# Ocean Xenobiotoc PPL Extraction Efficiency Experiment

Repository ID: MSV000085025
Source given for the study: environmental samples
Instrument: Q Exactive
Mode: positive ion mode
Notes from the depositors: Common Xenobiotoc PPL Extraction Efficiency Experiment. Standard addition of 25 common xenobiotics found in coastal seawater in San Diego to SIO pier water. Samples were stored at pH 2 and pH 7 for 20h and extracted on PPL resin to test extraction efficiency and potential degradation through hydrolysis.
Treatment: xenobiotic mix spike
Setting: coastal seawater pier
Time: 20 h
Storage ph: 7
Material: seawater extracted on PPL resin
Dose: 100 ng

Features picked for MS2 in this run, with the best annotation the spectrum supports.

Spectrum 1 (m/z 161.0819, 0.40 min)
79.0296	11	C4H3N2+
92.0499	11	C6H6N+
93.0452	66	C5H5N2+
95.0608	20	C5H7N2+
96.0448	27
119.0606	22	C7H7N2+
120.0558	98	C6H6N3+
121.0636	27	C6H7N3+•
134.0713	21	C7H8N3+
161.0821	100	C8H9N4+ precursor
Ion formula C8H9N4+; adduct and structure open.

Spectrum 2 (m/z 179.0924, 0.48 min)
95.0609	32	C5H7N2+
95.0860	4
105.0701	4
119.0860	3
120.0559	4	C6H6N3+
133.1014	7
137.0596	5
137.0822	100	C6H9N4+
161.0829	3
179.0930	23	C8H11N4O+ precursor
Ion formula C8H11N4O+; adduct and structure open.

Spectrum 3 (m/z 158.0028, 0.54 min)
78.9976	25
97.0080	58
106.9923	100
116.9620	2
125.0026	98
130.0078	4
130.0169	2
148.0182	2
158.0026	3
No confident match or formula.

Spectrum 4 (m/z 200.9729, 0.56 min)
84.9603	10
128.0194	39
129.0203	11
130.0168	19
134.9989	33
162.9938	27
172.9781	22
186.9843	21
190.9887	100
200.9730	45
No annotation.

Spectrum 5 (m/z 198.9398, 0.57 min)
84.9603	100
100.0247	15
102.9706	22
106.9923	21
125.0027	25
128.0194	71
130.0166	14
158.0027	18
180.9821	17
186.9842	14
Unassigned.

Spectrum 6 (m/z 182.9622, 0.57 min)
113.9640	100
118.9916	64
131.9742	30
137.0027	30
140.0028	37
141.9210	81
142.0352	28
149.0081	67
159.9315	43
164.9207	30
No annotation.

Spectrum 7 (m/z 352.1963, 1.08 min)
83.0497	6	C5H7O+
87.0444	8	C4H7O2+
88.0762	16	C4H10NO+
98.0605	11	C5H8NO+
118.0863	7	C5H12NO2+
124.0758	8	C7H10NO+
142.0864	6	C7H12NO2+
143.0710	6	C7H11O3+
160.0969	7	C7H14NO3+
174.1125	100	C8H16NO3+
Ion formula C15H30NO8+; adduct and structure open. Likely class: Organooxygen compounds.

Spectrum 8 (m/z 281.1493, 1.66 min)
84.0813	1
122.0713	1
123.0797	2	C8H11O+
218.1165	1
221.1286	1	C12H17N2O2+
245.1285	29	C14H17N2O2+
263.1000	1
263.1390	27	C14H19N2O3+
264.1259	2
281.1496	100	C14H21N2O4+ precursor
Ion formula C14H21N2O4+; adduct and structure open.
Possible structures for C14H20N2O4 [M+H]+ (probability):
NCCCC(NC(Cc1ccccc1)C(=O)O)C(=O)O (0.16)
2,5-bis(propylamino)terephthalic acid, CCCNc1cc(C(=O)O)c(NCCC)cc1C(=O)O (0.09)
none of these (0.75)

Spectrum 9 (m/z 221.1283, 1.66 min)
90.9772	10
130.0652	6	C9H8N+
158.0601	11	C10H8NO+
161.0961	9	C11H13O+
165.0546	6
175.0867	34	C10H11N2O+
179.1058	5
203.0820	10
203.1191	8	C12H15N2O+
221.1283	100	C12H17N2O2+ precursor
Ion formula C12H17N2O2+; adduct and structure open.

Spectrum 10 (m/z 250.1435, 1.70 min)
154.0871	3	C8H12NO2+
176.1075	2	C11H14NO+
188.1267	3
190.1224	3	C12H16NO+
204.1379	2	C13H18NO+
205.1343	2
232.0972	2
232.1327	7	C14H18NO2+
233.1376	2
250.1446	100	C14H20NO3+ precursor
Ion formula C14H20NO3+; adduct and structure open.

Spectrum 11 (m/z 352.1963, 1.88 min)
85.0291	9	C4H5O2+
85.0653	8	C5H9O+
88.0762	29	C4H10NO+
98.0604	5	C5H8NO+
99.0445	11	C5H7O2+
102.0555	8	C4H8NO2+
115.0757	6	C6H11O2+
132.1021	22	C6H14NO2+
174.1126	90	C8H16NO3+
192.1230	100	C8H18NO4+
Ion formula C15H30NO8+; adduct and structure open. Likely class: Organooxygen compounds.

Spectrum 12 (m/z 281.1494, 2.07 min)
122.0721	1
123.0794	1
124.0758	1
136.0758	1	C8H10NO+
176.1071	1
221.1292	2	C12H17N2O2+
245.1285	34	C14H17N2O2+
263.1385	25	C14H19N2O3+
264.1228	2	C14H18NO4+
281.1495	100	C14H21N2O4+ precursor
Ion formula C14H21N2O4+; adduct and structure open.
Possible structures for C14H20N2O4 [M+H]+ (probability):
NCCCC(NC(Cc1ccccc1)C(=O)O)C(=O)O (0.16)
2,5-bis(propylamino)terephthalic acid, CCCNc1cc(C(=O)O)c(NCCC)cc1C(=O)O (0.09)
none of these (0.75)
